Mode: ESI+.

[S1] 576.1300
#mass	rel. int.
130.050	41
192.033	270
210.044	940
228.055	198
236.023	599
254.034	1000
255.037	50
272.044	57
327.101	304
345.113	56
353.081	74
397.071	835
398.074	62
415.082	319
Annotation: No confident match or formula. Observed at 1.5 min.

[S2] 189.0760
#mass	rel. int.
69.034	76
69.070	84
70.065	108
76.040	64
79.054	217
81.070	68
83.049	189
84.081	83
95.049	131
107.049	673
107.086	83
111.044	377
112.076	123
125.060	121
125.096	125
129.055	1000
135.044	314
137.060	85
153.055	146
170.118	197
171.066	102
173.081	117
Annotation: Level 4: C8H13O5+. Observed at 0.8 min.
Fragment ions: m/z 171.066 C8H11O4+ loss of H2O | m/z 153.055 C8H9O3+ loss of 2 H2O | m/z 135.044 C8H7O2+ loss of 3 H2O | m/z 129.055 C6H9O3+ loss of C2H4O2 | m/z 125.060 C7H9O2+ loss of CH2O2 + H2O | m/z 111.044 C6H7O2+ loss of C2H6O3 | m/z 107.049 C7H7O+ loss of CH6O4 | m/z 95.049 C6H7O+ loss of C2H6O4 | m/z 83.049 C5H7O+ loss of C3H6O4 | m/z 81.070 C6H9+ loss of C2H4O5 | m/z 79.054 C6H7+ loss of C2H6O5 | m/z 69.070 C5H9+ loss of C3H4O5 | m/z 69.034 C4H5O+ loss of C4H8O4

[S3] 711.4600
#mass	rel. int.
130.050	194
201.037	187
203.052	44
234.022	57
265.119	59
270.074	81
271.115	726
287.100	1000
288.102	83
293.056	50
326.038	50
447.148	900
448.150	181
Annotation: No annotation. Observed at 1.4 min.

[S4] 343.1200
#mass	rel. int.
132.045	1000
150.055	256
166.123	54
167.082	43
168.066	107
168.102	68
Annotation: Not annotated. Observed at 0.9 min.

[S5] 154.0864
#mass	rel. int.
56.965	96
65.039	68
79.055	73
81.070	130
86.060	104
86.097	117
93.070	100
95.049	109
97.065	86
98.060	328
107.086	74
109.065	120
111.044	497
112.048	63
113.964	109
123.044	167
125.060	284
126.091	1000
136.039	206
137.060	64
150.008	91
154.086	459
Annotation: The ion is C8H12NO2+. Estimated probability 1.00. Observed at 1.0 min.
Fragment ions: m/z 154.086 C8H12NO2+ precursor | m/z 137.060 C8H9O2+ loss of NH3 | m/z 126.091 C7H12NO+ loss of CO | m/z 125.060 C7H9O2+ loss of CH3N | m/z 123.044 C7H7O2+ loss of CH5N | m/z 111.044 C6H7O2+ loss of C2H5N | m/z 109.065 C7H9O+ loss of CH3NO | m/z 98.060 C5H8NO+ loss of C3H4O | m/z 97.065 C6H9O+ loss of C2H3NO | m/z 95.049 C6H7O+ loss of C2H5NO | m/z 93.070 C7H9+ loss of CH3NO2 | m/z 86.060 C4H8NO+ loss of C4H4O | m/z 81.070 C6H9+ loss of C2H3NO2 | m/z 79.055 C6H7+ loss of C2H5NO2 | m/z 65.039 C5H5+ loss of C3H7NO2

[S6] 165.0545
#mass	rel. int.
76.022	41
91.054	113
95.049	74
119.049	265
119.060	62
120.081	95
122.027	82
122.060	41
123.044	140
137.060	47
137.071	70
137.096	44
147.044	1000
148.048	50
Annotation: The ion is C9H9O3+. Class: Cinnamic acids and derivatives. Estimated probability 1.00. Observed at 0.9 min.
Fragment ions: m/z 147.044 C9H7O2+ loss of H2O | m/z 137.060 C8H9O2+ loss of CO | m/z 123.044 C7H7O2+ loss of C2H2O | m/z 119.049 C8H7O+ loss of CH2O2 | m/z 95.049 C6H7O+ loss of C3H2O2 | m/z 91.054 C7H7+ loss of C2H2O3

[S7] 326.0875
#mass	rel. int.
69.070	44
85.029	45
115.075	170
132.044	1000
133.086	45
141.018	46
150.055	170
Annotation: The ion is C14H16NO8+. Class: Organooxygen compounds. Estimated probability 0.94. Observed at 1.0 min.
Fragment ions: m/z 150.055 C8H8NO2+ loss of C6H8O6 | m/z 141.018 C6H5O4+ loss of C8H11NO4 | m/z 132.044 C8H6NO+ loss of C6H10O7 | m/z 115.075 C6H11O2+ | m/z 85.029 C4H5O2+ | m/z 69.070 C5H9+

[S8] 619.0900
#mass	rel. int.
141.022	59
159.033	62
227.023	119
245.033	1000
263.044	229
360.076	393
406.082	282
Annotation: Unassigned. Observed at 1.2 min.

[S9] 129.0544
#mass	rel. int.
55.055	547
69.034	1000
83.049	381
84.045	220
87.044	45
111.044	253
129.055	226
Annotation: The ion is C6H9O3+. Estimated probability 1.00. Observed at 1.2 min.
Fragment ions: m/z 129.055 C6H9O3+ precursor | m/z 111.044 C6H7O2+ loss of H2O | m/z 87.044 C4H7O2+ loss of C2H2O | m/z 83.049 C5H7O+ loss of CH2O2 | m/z 69.034 C4H5O+ loss of C2H4O2 | m/z 55.055 C4H7+ loss of C2H2O3

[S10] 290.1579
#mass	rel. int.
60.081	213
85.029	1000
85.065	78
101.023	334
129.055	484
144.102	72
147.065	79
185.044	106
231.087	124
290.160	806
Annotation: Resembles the [M]+ spectrum of CAR 5:0 (m/z 246.1700); the precursor differs by +CO2. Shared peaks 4, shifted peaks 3. Ion formula C13H24NO6+. Likely change: a carboxyl group added. The scaffold is a hypothesis. Observed at 1.5 min.
Fragment ions: m/z 290.160 C13H24NO6+ precursor | m/z 231.087 C10H15O6+ loss of C3H9N | m/z 144.102 C7H14NO2+ loss of C6H10O4 | m/z 129.055 C6H9O3+ loss of C7H15NO3 | m/z 101.023 C4H5O3+ loss of C9H19NO3 | m/z 85.065 C5H9O+ | m/z 85.029 C4H5O2+ | m/z 60.081 C3H10N+

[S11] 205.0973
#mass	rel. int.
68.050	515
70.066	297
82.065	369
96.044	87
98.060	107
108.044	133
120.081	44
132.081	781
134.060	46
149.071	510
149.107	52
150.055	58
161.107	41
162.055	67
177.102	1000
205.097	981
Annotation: The ion is C11H13N2O2+. Estimated probability 0.99. Observed at 1.5 min.
Fragment ions: m/z 205.097 C11H13N2O2+ precursor | m/z 177.102 C10H13N2O+ loss of CO | m/z 162.055 C9H8NO2+ loss of C2H5N | m/z 161.107 C10H13N2+ loss of CO2 | m/z 150.055 C8H8NO2+ loss of C3H5N | m/z 149.107 C9H13N2+ loss of C2O2 | m/z 149.071 C8H9N2O+ loss of C3H4O | m/z 134.060 C8H8NO+ loss of C3H5NO | m/z 132.081 C9H10N+ loss of C2H3NO2 | m/z 120.081 C8H10N+ loss of C3H3NO2 | m/z 108.044 C6H6NO+ loss of C5H7NO | m/z 98.060 C5H8NO+ loss of C6H5NO | m/z 96.044 C5H6NO+ loss of C6H7NO | m/z 82.065 C5H8N+ loss of C6H5NO2 | m/z 70.066 C4H8N+ loss of C7H5NO2 | m/z 68.050 C4H6N+ loss of C7H7NO2

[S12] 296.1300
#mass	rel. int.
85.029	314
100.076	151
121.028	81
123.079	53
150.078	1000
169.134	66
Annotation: Unknown. Observed at 0.8 min.

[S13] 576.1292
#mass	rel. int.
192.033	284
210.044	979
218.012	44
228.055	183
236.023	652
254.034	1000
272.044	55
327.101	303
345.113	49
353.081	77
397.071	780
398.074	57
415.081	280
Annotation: No annotation. Observed at 1.2 min.

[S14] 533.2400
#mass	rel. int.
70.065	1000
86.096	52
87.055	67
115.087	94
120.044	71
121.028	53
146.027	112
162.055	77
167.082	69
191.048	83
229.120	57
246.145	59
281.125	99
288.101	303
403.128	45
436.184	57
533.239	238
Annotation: C21H37N6O8S+; most likely C21H36N6O8S as [M+H]+. No structure assigned. Class: Polypeptides. Estimated probability 0.97. Observed at 0.9 min.
Fragment ions: m/z 533.239 C21H37N6O8S+ precursor | m/z 403.128 C15H23N4O7S+ loss of C6H14N2O | m/z 281.125 C12H17N4O4+ | m/z 246.145 C10H20N3O4+ | m/z 167.082 C8H11N2O2+ | m/z 162.055 C9H8NO2+ | m/z 146.027 C5H8NO2S+ | m/z 121.028 C7H5O2+ | m/z 120.044 C7H6NO+ | m/z 115.087 C5H11N2O+ | m/z 87.055 C3H7N2O+ | m/z 86.096 C5H12N+ | m/z 70.065 C4H8N+

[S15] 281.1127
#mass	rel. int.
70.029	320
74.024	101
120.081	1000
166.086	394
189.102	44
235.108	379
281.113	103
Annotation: The ion is C13H17N2O5+. Estimated probability 1.00. Observed at 1.3 min.
Fragment ions: m/z 281.113 C13H17N2O5+ precursor | m/z 235.108 C12H15N2O3+ loss of CH2O2 | m/z 189.102 C11H13N2O+ loss of C2H4O4 | m/z 166.086 C9H12NO2+ loss of C4H5NO3 | m/z 120.081 C8H10N+ loss of C5H7NO5 | m/z 74.024 C2H4NO2+ | m/z 70.029 C3H4NO+

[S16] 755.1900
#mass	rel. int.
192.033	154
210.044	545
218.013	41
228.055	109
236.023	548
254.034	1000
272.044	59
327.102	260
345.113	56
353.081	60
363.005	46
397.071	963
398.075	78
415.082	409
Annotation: Not annotated. Observed at 1.3 min.

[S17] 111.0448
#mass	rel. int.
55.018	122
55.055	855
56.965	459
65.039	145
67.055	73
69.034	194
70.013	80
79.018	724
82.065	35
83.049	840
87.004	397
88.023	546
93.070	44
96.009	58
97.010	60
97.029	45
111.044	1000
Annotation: The ion is C6H7O2+. Estimated probability 0.92. Observed at 0.9 min.
Fragment ions: m/z 111.044 C6H7O2+ precursor | m/z 97.029 C5H5O2+ loss of CH2 | m/z 83.049 C5H7O+ loss of CO | m/z 79.018 C5H3O+ loss of CH4O | m/z 69.034 C4H5O+ loss of C2H2O | m/z 67.055 C5H7+ loss of CO2 | m/z 65.039 C5H5+ loss of CH2O2 | m/z 55.055 C4H7+ loss of C2O2 | m/z 55.018 C3H3O+ loss of C3H4O

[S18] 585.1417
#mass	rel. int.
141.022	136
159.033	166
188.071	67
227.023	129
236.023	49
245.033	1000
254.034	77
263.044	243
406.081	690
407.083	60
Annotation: Unassigned. Observed at 1.2 min.

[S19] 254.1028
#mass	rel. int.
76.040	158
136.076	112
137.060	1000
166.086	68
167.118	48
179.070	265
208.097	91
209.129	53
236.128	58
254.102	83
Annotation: C12H16NO5+; most likely C12H15NO5 as [M+H]+. No structure assigned. Class: Carboxylic acids and derivatives. Estimated probability 0.97. Observed at 1.3 min.
Fragment ions: m/z 254.102 C12H16NO5+ precursor | m/z 208.097 C11H14NO3+ loss of CH2O2 | m/z 179.070 C10H11O3+ loss of C2H5NO2 | m/z 166.086 C9H12NO2+ loss of C3H4O3 | m/z 137.060 C8H9O2+ loss of C4H7NO3 | m/z 136.076 C8H10NO+ loss of C4H6O4 | m/z 76.040 C2H6NO2+ loss of C10H10O3

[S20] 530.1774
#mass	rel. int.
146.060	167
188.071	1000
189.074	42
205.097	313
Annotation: Unknown. Observed at 1.0 min.

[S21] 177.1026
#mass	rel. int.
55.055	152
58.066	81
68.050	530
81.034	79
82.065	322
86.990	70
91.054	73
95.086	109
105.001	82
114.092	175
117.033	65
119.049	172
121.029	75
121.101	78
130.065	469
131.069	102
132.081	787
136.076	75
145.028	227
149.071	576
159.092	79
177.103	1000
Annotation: Tentative composition C10H13N2O+. Estimated probability 0.55. Observed at 1.2 min.
Fragment ions: m/z 177.103 C10H13N2O+ precursor | m/z 159.092 C10H11N2+ loss of H2O | m/z 149.071 C8H9N2O+ loss of C2H4 | m/z 136.076 C8H10NO+ loss of C2H3N | m/z 132.081 C9H10N+ loss of CH3NO | m/z 130.065 C9H8N+ loss of CH5NO | m/z 121.101 C9H13+ loss of CN2O | m/z 119.049 C8H7O+ loss of C2H6N2 | m/z 117.033 C8H5O+ loss of C2H8N2 | m/z 95.086 C7H11+ loss of C3H2N2O | m/z 91.054 C7H7+ loss of C3H6N2O | m/z 82.065 C5H8N+ loss of C5H5NO | m/z 81.034 C5H5O+ loss of C5H8N2 | m/z 68.050 C4H6N+ loss of C6H7NO | m/z 58.066 C3H8N+ loss of C7H5NO | m/z 55.055 C4H7+ loss of C6H6N2O

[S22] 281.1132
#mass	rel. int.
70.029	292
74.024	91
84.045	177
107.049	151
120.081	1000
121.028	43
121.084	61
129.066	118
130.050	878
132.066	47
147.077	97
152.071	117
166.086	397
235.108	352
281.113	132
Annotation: C13H17N2O5+; most likely C13H16N2O5 as [M+H]+. No structure assigned. Class: Carboxylic acids and derivatives. Estimated probability 0.98. Observed at 0.9 min.
Structure candidates for C13H16N2O5 [M+H]+, most likely first: 0.10 3-hydroxyphenylacetoylglutamine, NC(=O)CCC(NC(=O)Cc1cccc(O)c1)C(=O)O | 0.06 NC(=O)CCC(NC(=O)Cc1ccc(O)cc1)C(=O)O (in silico) | 0.84 other
Fragment ions: m/z 281.113 C13H17N2O5+ precursor | m/z 235.108 C12H15N2O3+ loss of CH2O2 | m/z 166.086 C9H12NO2+ loss of C4H5NO3 | m/z 152.071 C8H10NO2+ loss of C5H7NO3 | m/z 147.077 C5H11N2O3+ loss of C8H6O2 | m/z 132.066 C5H10NO3+ loss of C8H7NO2 | m/z 130.050 C5H8NO3+ loss of C8H9NO2 | m/z 129.066 C5H9N2O2+ loss of C8H8O3 | m/z 121.028 C7H5O2+ loss of C6H12N2O3 | m/z 120.081 C8H10N+ loss of C5H7NO5 | m/z 107.049 C7H7O+ loss of C6H10N2O4 | m/z 84.045 C4H6NO+ loss of C9H11NO4 | m/z 74.024 C2H4NO2+ | m/z 70.029 C3H4NO+

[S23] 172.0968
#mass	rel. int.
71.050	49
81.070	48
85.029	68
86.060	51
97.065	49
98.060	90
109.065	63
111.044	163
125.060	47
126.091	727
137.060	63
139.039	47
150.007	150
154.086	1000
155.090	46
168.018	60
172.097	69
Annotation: The ion is C8H14NO3+. Estimated probability 1.00. Observed at 1.0 min.
Fragment ions: m/z 172.097 C8H14NO3+ precursor | m/z 154.086 C8H12NO2+ loss of H2O | m/z 137.060 C8H9O2+ loss of H2O + NH3 | m/z 126.091 C7H12NO+ loss of CH2O2 | m/z 125.060 C7H9O2+ loss of CH5NO | m/z 111.044 C6H7O2+ loss of C2H7NO | m/z 109.065 C7H9O+ loss of CH5NO2 | m/z 98.060 C5H8NO+ loss of C3H6O2 | m/z 97.065 C6H9O+ loss of C2H5NO2 | m/z 86.060 C4H8NO+ loss of C4H6O2 | m/z 85.029 C4H5O2+ loss of C4H9NO | m/z 81.070 C6H9+ loss of C2H5NO3 | m/z 71.050 C4H7O+ loss of C4H7NO2

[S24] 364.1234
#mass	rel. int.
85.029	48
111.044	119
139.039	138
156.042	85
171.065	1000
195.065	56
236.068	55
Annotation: C14H22NO10+; most likely C14H18O10 as [M+NH4]+. No structure assigned. Class: Organooxygen compounds. Estimated probability 0.98. Observed at 1.1 min.
Fragment ions: m/z 195.065 C10H11O4+ loss of C4H11NO6 | m/z 171.065 C8H11O4+ loss of C6H11NO6 | m/z 139.039 C7H7O3+ | m/z 111.044 C6H7O2+ | m/z 85.029 C4H5O2+

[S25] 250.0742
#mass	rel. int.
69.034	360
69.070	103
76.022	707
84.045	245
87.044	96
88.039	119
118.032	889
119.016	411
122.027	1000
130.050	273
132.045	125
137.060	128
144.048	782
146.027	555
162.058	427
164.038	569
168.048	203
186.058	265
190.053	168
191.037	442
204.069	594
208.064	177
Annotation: C9H16NO5S+; most likely C9H15NO5S as [M+H]+. No structure assigned. Class: Carboxylic acids and derivatives. Estimated probability 1.00. Observed at 1.3 min.
Structure candidates for C9H15NO5S [M+H]+, most likely first: 0.35 3-[(2R)-2-acetamido-2-carboxyethyl]sulfanylbutanoic acid, CC(=O)NC(CSC(C)CC(=O)O)C(=O)O | 0.11 CC(=O)NC(CSCC(C)C(=O)O)C(=O)O | 0.54 other
Fragment ions: m/z 208.064 C7H14NO4S+ loss of C2H2O | m/z 204.069 C8H14NO3S+ loss of CH2O2 | m/z 191.037 C7H11O4S+ loss of C2H5NO | m/z 190.053 C7H12NO3S+ loss of C2H4O2 | m/z 186.058 C8H12NO2S+ loss of CH2O2 + H2O | m/z 168.048 C8H10NOS+ loss of CH6O4 | m/z 164.038 C5H10NO3S+ loss of C4H6O2 | m/z 162.058 C6H12NO2S+ loss of C3H4O3 | m/z 146.027 C5H8NO2S+ loss of C4H8O3 | m/z 144.048 C6H10NOS+ loss of C3H6O4 | m/z 137.060 C8H9O2+ loss of CH7NO3S | m/z 132.045 C8H6NO+ loss of CH10O4S | m/z 130.050 C5H8NO3+ loss of C4H8O2S | m/z 122.027 C3H8NO2S+ loss of C6H8O3 | m/z 119.016 C4H7O2S+ loss of C5H9NO3 | m/z 118.032 C4H8NOS+ loss of C5H8O4 | m/z 88.039 C3H6NO2+ loss of C6H10O3S | m/z 87.044 C4H7O2+ loss of C5H9NO3S | m/z 84.045 C4H6NO+ loss of C5H10O4S | m/z 76.022 C2H6NS+ loss of C7H10O5 | m/z 69.070 C5H9+ loss of C4H7NO5S | m/z 69.034 C4H5O+ loss of C5H11NO4S

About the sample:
Organism or sample type: Homo sapiens
Acquired on: Q Exactive
Preparation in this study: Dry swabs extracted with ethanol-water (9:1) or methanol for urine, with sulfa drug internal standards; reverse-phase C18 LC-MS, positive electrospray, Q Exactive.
This injection: material: urine; extract: methanol; method: C18 positive ESI, Q Exactive; clinical group: healthy
Title: Amerindians UrbanizationGradient
